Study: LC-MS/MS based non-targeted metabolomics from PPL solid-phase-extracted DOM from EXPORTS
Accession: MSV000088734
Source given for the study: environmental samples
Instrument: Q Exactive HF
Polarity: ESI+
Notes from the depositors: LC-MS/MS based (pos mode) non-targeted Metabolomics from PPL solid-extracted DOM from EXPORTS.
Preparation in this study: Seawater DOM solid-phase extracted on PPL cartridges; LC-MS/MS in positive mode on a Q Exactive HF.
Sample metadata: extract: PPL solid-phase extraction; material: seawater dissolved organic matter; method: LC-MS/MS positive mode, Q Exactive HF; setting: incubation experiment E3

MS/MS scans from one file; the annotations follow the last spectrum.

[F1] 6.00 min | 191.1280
176.0463(63), 173.0964(82), 167.9772(412), 163.1112(83), 163.0756(103), 154.9692(67), 149.0957(65), 149.0595(47), 145.1015(211), 145.0650(49), 144.9611(47), 139.9824(281), 135.0806(119), 131.0859(122), 121.1014(44), 121.0649(49) = C8H9O+ loss of CH10O3, 119.0856(74) = C9H11+ loss of H8O4, 117.0550(999) = C5H9O3+ loss of C4H10O, 116.9665(173), 107.0856(74) = C8H11+ loss of CH8O4, 105.0702(90) = C8H9+ loss of CH10O4, 103.0395(277) = C4H7O3+ loss of C5H12O, 93.0702(61) = C7H9+ loss of C2H10O4, 80.9454(54), 75.0449(99) = C3H7O2+, 59.0499(851) = C3H7O+, 57.0706(118) = C4H9+, 55.0550(60) = C4H7+
[F2] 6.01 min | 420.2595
219.2444(45), 209.1178(54) = C12H17O3+, 177.1126(51) = C8H17O4+, 165.0914(314) = C10H13O2+, 147.0807(57) = C10H11O+, 133.0862(275) = C6H13O3+, 121.0651(999) = C8H9O+, 93.0705(197) = C7H9+, 91.0548(56) = C7H7+, 89.0603(649) = C4H9O2+, 87.0448(34), 74.0971(553), 71.0861(42) = C5H11+, 57.0707(74) = C4H9+
[F3] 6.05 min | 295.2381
295.2382(338) = C17H31N2O2+ precursor, 227.1751(39), 168.1748(999) = C11H22N+, 100.1125(347) = C6H14N+, 98.0970(49) = C6H12N+, 83.0861(61) = C6H11+, 69.0705(36), 55.0549(37)
[F4] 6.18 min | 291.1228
291.1229(60) = C16H19O5+ precursor, 273.1484(51), 259.0959(80), 245.1530(69), 245.1169(183), 231.1372(52), 231.1013(146), 217.0860(181) = C13H13O3+ loss of C3H6O2, 213.0914(140) = C14H13O2+ loss of C2H6O3, 203.1066(85) = C13H15O2+ loss of C3H4O3, 199.1480(56), 189.1269(49), 189.0911(140) = C12H13O2+, 187.1114(45) = C13H15O+, 185.1323(62) = C14H17+, 185.0962(88) = C13H13O+, 171.1168(59) = C13H15+, 171.0805(103) = C12H11O+, 161.0966(65) = C11H13O+, 159.1169(51) = C12H15+, 157.1010(73) = C12H13+, 145.1012(45) = C11H13+, 135.0806(218) = C9H11O+, 123.0442(203) = C7H7O2+, 121.0654(64) = C8H9O+, 121.0287(999) = C7H5O2+, 119.0855(58) = C9H11+, 95.0493(45) = C6H7O+
[F5] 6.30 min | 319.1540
319.1530(493) = C18H23O5+ precursor, 301.1429(886), 283.1321(299), 273.1483(477), 259.1325(637), 259.0964(419) = C15H15O4+ loss of C3H8O, 257.1531(177), 255.1378(999) = C17H19O2+ loss of CH2O2 + H2O, 241.1226(857) = C16H17O2+ loss of C2H6O3, 239.1429(203) = C17H19O+ loss of CH4O4, 237.1269(193), 231.1377(187) = C15H19O2+ loss of C3H4O3, 227.1431(328) = C16H19O+ loss of C2H4O4, 213.1275(627) = C15H17O+, 209.1324(202) = C16H17+, 199.1119(538) = C14H15O+, 195.1175(249) = C15H15+, 185.1328(330) = C14H17+, 173.0964(232) = C12H13O+, 171.1167(362) = C13H15+, 159.1166(185) = C12H15+, 157.1016(279) = C12H13+, 147.0805(255) = C10H11O+, 143.0853(203) = C11H11+, 135.0802(196) = C9H11O+, 121.0651(236) = C8H9O+, 119.0856(180) = C9H11+, 107.0858(173) = C8H11+
[F6] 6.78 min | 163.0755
163.0754(181) = C10H11O2+ precursor, 139.9822(150), 116.9665(54), 105.0339(999) = C7H5O+ loss of C3H6O, 80.9456(42)
[F7] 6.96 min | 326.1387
303.3350(34), 256.0969(514) = C15H14NO3+ loss of C4H6O, 256.0692(41), 239.0703(675) = C15H11O3+ loss of C4H9NO, 239.0428(31), 238.0863(999) = C15H12NO2+ loss of C4H8O2, 221.0596(176) = C15H9O2+, 211.0752(327) = C14H11O2+, 210.0914(255) = C14H12NO+, 195.0805(458) = C14H11O+, 194.0960(89), 167.0856(991) = C13H11+, 165.0703(51) = C13H9+, 137.0471(127) = C7H7NO2+•, 133.0524(495) = C8H7NO+•, 105.0578(106) = C7H7N+•, 105.0338(276) = C7H5O+, 74.0970(90) = C4H12N+, 71.0497(191) = C4H7O+
[F8] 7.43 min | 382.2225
365.1969(321) = C20H29O6+ loss of NH3, 347.1855(844) = C20H27O5+ loss of H2O + NH3, 319.1917(188) = C19H27O4+ loss of CH5NO2, 301.1811(290) = C19H25O3+ loss of CH7NO3, 291.1953(214), 283.1683(77), 281.8092(56), 273.1839(298), 263.1301(54), 255.1744(107) = C18H23O+, 245.1887(67), 245.1174(60), 217.1220(55), 195.1384(128) = C12H19O2+, 193.1223(53) = C12H17O2+, 161.1323(107) = C12H17+, 147.1171(159) = C11H15+, 139.0757(115) = C8H11O2+, 135.1175(62) = C10H15+, 133.1013(70) = C10H13+, 125.0603(114) = C7H9O2+, 109.0650(97) = C7H9O+, 95.0861(74) = C7H11+, 81.0706(97) = C6H9+, 74.0971(999), 62.9795(50), 57.0706(219) = C4H9+
[F9] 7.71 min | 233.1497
215.1432(72), 215.1070(111), 205.1232(60), 191.1070(89), 187.1482(134), 187.1116(102), 173.1326(167), 173.0963(185), 159.1170(140), 157.1461(184), 147.1163(64), 145.1016(157), 135.0813(71) = C9H11O+ loss of CH10N2O3, 133.1015(79), 131.0859(96), 128.1073(363) = C7H14NO+, 119.0856(101) = C9H11+, 114.0915(492) = C6H12NO+, 105.0703(81) = C8H9+, 98.0724(95), 95.0861(79) = C7H11+, 93.0701(59) = C7H9+, 86.0605(135) = C4H8NO+, 81.0705(68) = C6H9+, 72.0450(999) = C3H6NO+, 69.0706(86) = C5H9+, 60.0452(59) = C2H6NO+, 59.0373(669)
[F10] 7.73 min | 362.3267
362.3262(999) = C20H44NO4+ precursor, 302.1759(56), 219.1738(57), 177.8596(30), 163.1453(25), 121.1017(34) = C9H13+, 120.1023(295) = C5H14NO2+, 102.0919(138) = C5H12NO+, 88.0760(80) = C4H10NO+, 75.0446(53) = C3H7O2+, 74.0971(330) = C4H12N+, 58.0658(72) = C3H8N+, 57.0705(110) = C4H9+
[F11] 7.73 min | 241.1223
241.1223(999) = C16H17O2+ precursor, 226.0986(136) = C15H14O2+•, 223.1113(170), 217.1567(283), 213.1269(145), 213.0906(83), 208.0889(68) = C15H12O+•, 199.1114(149) = C14H15O+ loss of C2H2O, 198.1033(72), 197.0959(108) = C14H13O+ loss of C2H4O, 195.1161(160), 185.0958(103) = C13H13O+ loss of C3H4O, 172.0880(86) = C12H12O+•, 171.1166(100) = C13H15+ loss of C3H2O2, 171.0816(226) = C12H11O+ loss of C4H6O, 167.0859(80) = C13H11+ loss of C3H6O2, 165.0904(80), 157.1011(73) = C12H13+ loss of C4H4O2, 147.0805(547) = C10H11O+ loss of C6H6O, 147.0440(244) = C9H7O2+ loss of C7H10, 143.0853(68) = C11H11+ loss of C5H6O2, 135.0810(82) = C9H11O+, 119.0854(108) = C9H11+, 107.0494(127) = C7H7O+, 93.0701(77) = C7H9+, 91.0545(113) = C7H7+, 67.0546(71) = C5H7+, 55.0184(66) = C3H3O+
[F12] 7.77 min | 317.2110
317.2115(999) = C20H29O3+ precursor, 299.2006(91) = C20H27O2+ loss of H2O, 271.2058(441) = C19H27O+ loss of CH2O2, 271.1696(147) = C18H23O2+ loss of C2H6O, 257.1541(99) = C17H21O2+ loss of C3H8O, 253.1947(229), 243.2104(86), 218.1332(90), 218.1061(68), 215.1432(268) = C15H19O+, 211.1483(123) = C16H19+, 201.1275(83) = C14H17O+, 197.1321(169) = C15H17+, 189.1275(88) = C13H17O+, 175.1115(135) = C12H15O+, 171.1166(75) = C13H15+, 163.1118(81) = C11H15O+, 159.1167(86) = C12H15+, 157.1012(75) = C12H13+, 149.0960(184) = C10H13O+, 145.1010(83) = C11H13+, 133.1015(85) = C10H13+, 123.1169(105) = C9H15+, 119.0858(71) = C9H11+, 109.1010(79) = C8H13+, 107.0858(88) = C8H11+, 105.0700(76) = C8H9+, 93.0701(76) = C7H9+
[F13] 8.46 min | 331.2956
303.3319(111), 285.1835(135), 285.1499(80), 271.1691(86), 267.1746(121), 257.1509(65), 243.1376(72), 229.1207(89), 225.1649(84), 216.9052(387), 211.1135(74), 197.1319(78), 187.1110(90), 185.1322(83), 173.0959(64), 171.1163(69), 159.1171(110) = C12H15+, 157.1021(101) = C12H13+, 145.1013(104) = C11H13+, 135.0809(77) = C9H11O+, 121.1014(89) = C9H13+, 119.0856(103) = C9H11+, 107.0862(68) = C8H11+, 95.0856(64) = C7H11+, 85.0652(63) = C5H9O+, 81.0706(77) = C6H9+, 74.0971(999) = C4H12N+, 57.0705(100) = C4H9+
[F14] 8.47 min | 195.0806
195.0807(239) = C14H11O+ precursor, 180.0928(52), 177.0910(93), 167.0856(999) = C13H11+ loss of CO, 165.0697(79) = C13H9+ loss of CH2O, 159.1173(34), 152.0622(45), 149.1327(48), 149.0960(38), 136.0486(32), 135.1175(54), 135.0442(33), 121.1014(74), 109.1015(53), 107.0859(69), 95.0859(41), 93.0703(45), 89.0602(61), 81.0705(40), 57.0706(32), 55.0186(30)
[F15] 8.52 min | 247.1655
247.1689(76) = C11H23N2O4+ precursor, 229.1216(55), 224.2542(41), 187.1485(40), 187.1116(52), 173.0963(52), 171.1622(196), 159.1164(46), 149.1319(57), 145.1014(69), 142.1230(112) = C8H16NO+, 128.1073(779) = C7H14NO+, 124.0874(204), 123.0806(48) = C8H11O+, 115.0995(61), 114.0920(174) = C6H12NO+, 107.0855(52) = C8H11+, 100.0760(54), 98.0732(175), 95.0857(49) = C7H11+, 86.0606(269) = C4H8NO+, 83.0860(75) = C6H11+, 81.0704(52) = C6H9+, 72.0451(999) = C3H6NO+, 69.0705(64) = C5H9+, 60.0451(71) = C2H6NO+, 59.0373(456), 55.0185(50) = C3H3O+
[F16] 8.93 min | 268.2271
268.2274(720) = C16H30NO2+ precursor, 222.2227(361) = C15H28N+ loss of CH2O2, 220.0542(144), 211.2054(220) = C14H27O+ loss of C2H3NO, 205.1956(162) = C15H25+ loss of CH5NO2, 180.1749(175) = C12H22N+ loss of C4H8O2, 166.1595(305) = C11H20N+, 152.1439(311) = C10H18N+, 149.1325(200) = C11H17+, 138.1274(164) = C9H16N+, 135.1168(328) = C10H15+, 124.1121(171) = C8H14N+, 123.1170(461) = C9H15+, 121.1017(340) = C9H13+, 109.1015(800) = C8H13+, 107.0856(197) = C8H11+, 97.1018(416) = C7H13+, 95.0860(989) = C7H11+, 93.0701(190) = C7H9+, 85.1018(544) = C6H13+, 83.0862(664) = C6H11+, 81.0704(884) = C6H9+, 71.0862(751) = C5H11+, 69.0706(790) = C5H9+, 67.0549(551) = C5H7+, 58.0658(238) = C3H8N+, 57.0706(999) = C4H9+, 55.0550(183) = C4H7+
[F17] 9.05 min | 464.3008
382.3170(49), 176.1869(46), 151.1125(90) = C10H15O+, 145.1007(61) = C11H13+, 135.1173(105) = C10H15+, 121.1011(82) = C9H13+, 109.1017(157) = C8H13+, 107.0860(55) = C8H11+, 106.0502(94) = C3H8NO3+, 83.0499(57) = C5H7O+, 74.0970(999) = C4H12N+, 57.0705(84) = C4H9+
[F18] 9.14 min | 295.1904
239.1274(159), 221.1172(896) = C13H17O3+ loss of C4H10O, 203.1067(159), 195.1745(39), 193.1225(392) = C12H17O2+, 179.1066(106) = C11H15O2+, 175.1118(453) = C12H15O+, 165.0548(183) = C9H9O3+, 161.0961(146) = C11H13O+, 147.1173(70) = C11H15+, 139.1118(295) = C9H15O+, 137.0964(53) = C9H13O+, 137.0596(113) = C8H9O2+, 135.1169(35), 133.1014(168) = C10H13+, 121.1016(94) = C9H13+, 119.0857(68) = C9H11+, 109.1014(42) = C8H13+, 101.0237(626) = C4H5O3+, 95.0858(55) = C7H11+, 85.0289(999) = C4H5O2+, 83.0862(202) = C6H11+, 83.0494(51) = C5H7O+, 73.0290(104) = C3H5O2+, 57.0706(604) = C4H9+, 57.0342(41) = C3H5O+, 55.0550(39), 55.0185(62) = C3H3O+
[F19] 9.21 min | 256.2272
218.0222(369), 203.1797(225) = C15H23+ loss of 2 H2O + NH3, 147.1165(161), 137.1323(91) = C10H17+, 137.0959(91) = C9H13O+, 135.1159(102), 133.1015(141) = C10H13+, 123.1172(268) = C9H15+, 121.1014(264) = C9H13+, 111.1167(117) = C8H15+, 111.0803(97) = C7H11O+, 109.1014(478) = C8H13+, 107.0855(89) = C8H11+, 99.0808(90) = C6H11O+, 97.1016(519) = C7H13+, 97.0652(101) = C6H9O+, 95.0860(999) = C7H11+, 83.0861(402) = C6H11+, 81.0705(657) = C6H9+, 80.9483(129), 79.0547(109) = C6H7+, 74.0970(113), 71.0861(166) = C5H11+, 69.0705(754) = C5H9+, 67.0549(526) = C5H7+, 60.0813(97), 57.0705(210) = C4H9+, 55.0548(227) = C4H7+
[F20] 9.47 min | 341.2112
341.2122(999) = C22H29O3+ precursor, 323.2385(38), 323.2011(56) = C22H27O2+ loss of H2O, 295.1693(49) = C20H23O2+ loss of C2H6O, 267.1740(44), 225.1284(41) = C16H17O+, 213.1263(50), 207.1158(40), 199.1123(40) = C14H15O+, 197.1332(47) = C15H17+, 195.1159(53), 173.0958(62) = C12H13O+, 171.1163(55), 159.1161(51), 155.0856(207) = C12H11+, 145.1009(69) = C11H13+, 121.1015(45) = C9H13+, 121.0645(46) = C8H9O+, 119.0858(39) = C9H11+, 109.1012(94) = C8H13+, 107.0857(82) = C8H11+, 95.0857(92) = C7H11+, 95.0162(59), 93.0702(36) = C7H9+, 81.0706(47) = C6H9+, 74.0969(46), 69.0705(38) = C5H9+, 57.0707(37) = C4H9+
[F21] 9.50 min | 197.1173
197.1170(402) = C11H17O3+ precursor, 182.1091(76), 179.1067(639) = C11H15O2+ loss of H2O, 169.1015(64), 155.0859(59), 151.1117(268) = C10H15O+ loss of CH2O2, 141.0910(69) = C8H13O2+ loss of C3H4O, 141.0547(999) = C7H9O3+ loss of C4H8, 137.0961(90) = C9H13O+ loss of C2H4O2, 127.0753(50) = C7H11O2+ loss of C4H6O, 123.1166(41) = C9H15+ loss of C2H2O3, 123.0444(400) = C7H7O2+ loss of C4H10O, 113.0601(84) = C6H9O2+ loss of C5H8O, 109.1016(96) = C8H13+ loss of C3H4O3, 105.0701(40) = C8H9+ loss of C3H8O3, 99.0808(40) = C6H11O+ loss of C5H6O2, 99.0444(259) = C5H7O2+ loss of C6H10O, 97.0288(537) = C5H5O2+, 95.0858(123) = C7H11+, 95.0497(208) = C6H7O+, 81.0705(62) = C6H9+, 81.0341(97) = C5H5O+, 80.9489(45), 71.0862(46) = C5H11+, 71.0497(71) = C4H7O+, 69.0704(52) = C5H9+, 67.0547(42) = C5H7+, 57.0706(696) = C4H9+
[F22] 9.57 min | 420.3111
403.2019(31), 303.3285(44), 218.9885(52), 218.9639(65), 150.0269(35), 149.0231(107) = C8H5O3+, 85.1016(70) = C6H13+, 74.0970(999) = C4H12N+, 72.0894(56), 71.0863(130) = C5H11+, 57.0706(168) = C4H9+

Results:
F1 (191.1280): Likely formula C9H18O4 ([M+H]+, ion C9H19O4+).
F2 (420.2595): Ion formula C20H38NO8+; adduct and structure open. Class: Phenol ethers. Estimated probability 0.99.
F3 (295.2381): Ion formula C17H31N2O2+; adduct and structure open.
F4 (291.1228): Likely formula C16H18O5 ([M+H]+, ion C16H19O5+).
F5 (319.1540): Ion formula C18H23O5+; adduct and structure open.
F6 (163.0755): Ion formula C10H11O2+; adduct and structure open.
Ranked candidates for C10H10O2 [M+H]+: Allyl benzoate, C=CCOC(=O)c1ccccc1 48%; Benzoylacetone, CC(=O)CC(=O)c1ccccc1 17%; none of these 35%
F7 (326.1387): Ion formula C19H20NO4+; adduct and structure open.
F8 (382.2225): Ion formula C20H32NO6+; adduct and structure open. Estimated probability 1.00.
F9 (233.1497): Likely formula C10H20N2O4 ([M+H]+, ion C10H21N2O4+). Estimated probability 0.97.
F10 (362.3267): Ion formula C20H44NO4+; adduct and structure open. Class: Organonitrogen compounds. Estimated probability 1.00.
F11 (241.1223): Ion formula C16H17O2+; adduct and structure open.
F12 (317.2110): Ion formula C20H29O3+; adduct and structure open. Estimated probability 1.00.
Ranked candidates: 7-oxo-13-epi-pimara-8,15-dien-18-oic acid, C=CC1(C)CCC2=C(C1)C(=O)CC1C(C)(C(=O)O)CCCC21C as [M+H]+ 6%; CC(C)C1C=CC2=C(CCC3C(C)(C(=O)O)CCCC23C)C1=O as [M+H]+ 5%; C=CC1(C)CCC2=C(CCC3C(C)(C(=O)O)CCCC23C)C1=O as [M+H]+ 4%; CC(C)C1(O)C=C2C(=O)CC3C(C)(C(=O)O)CCCC3(C)C2CC1 as [M+H-H2O]+ 4%; none of these 81%
F13 (331.2956): Ion formula C18H39N2O3+; adduct and structure open. Another ion of the same compound would help confirm this.
F14 (195.0806): Ion formula C14H11O+; adduct and structure open. Estimated probability 1.00.
F15 (247.1655): Likely formula C11H22N2O4 ([M+H]+, ion C11H23N2O4+).
Ranked candidates for C11H22N2O4 [M+H]+: NC(=O)CCCCCCCCCCO[N+](=O)[O-] (in silico) 10%; none of these 90%
F16 (268.2271): Ion formula C16H30NO2+; adduct and structure open. Estimated probability 1.00.
Ranked candidates for C16H31NO3 [M+H-H2O]+: Gly-C14:0, CCCCCCCCCCCCCC(=O)NCC(=O)O 20%; none of these 80%
F17 (464.3008): Best ion formula, uncertain: C26H42NO6+. Estimated probability 0.81.
F18 (295.1904): Likely formula C17H26O4 ([M+H]+, ion C17H27O4+).
F19 (256.2272): Ion formula C15H30NO2+; adduct and structure open. Estimated probability 1.00.
F20 (341.2112): Ion formula C22H29O3+; adduct and structure open.
F21 (197.1173): Ion formula C11H17O3+; adduct and structure open.
F22 (420.3111): Ion formula C25H42NO4+; adduct and structure open.
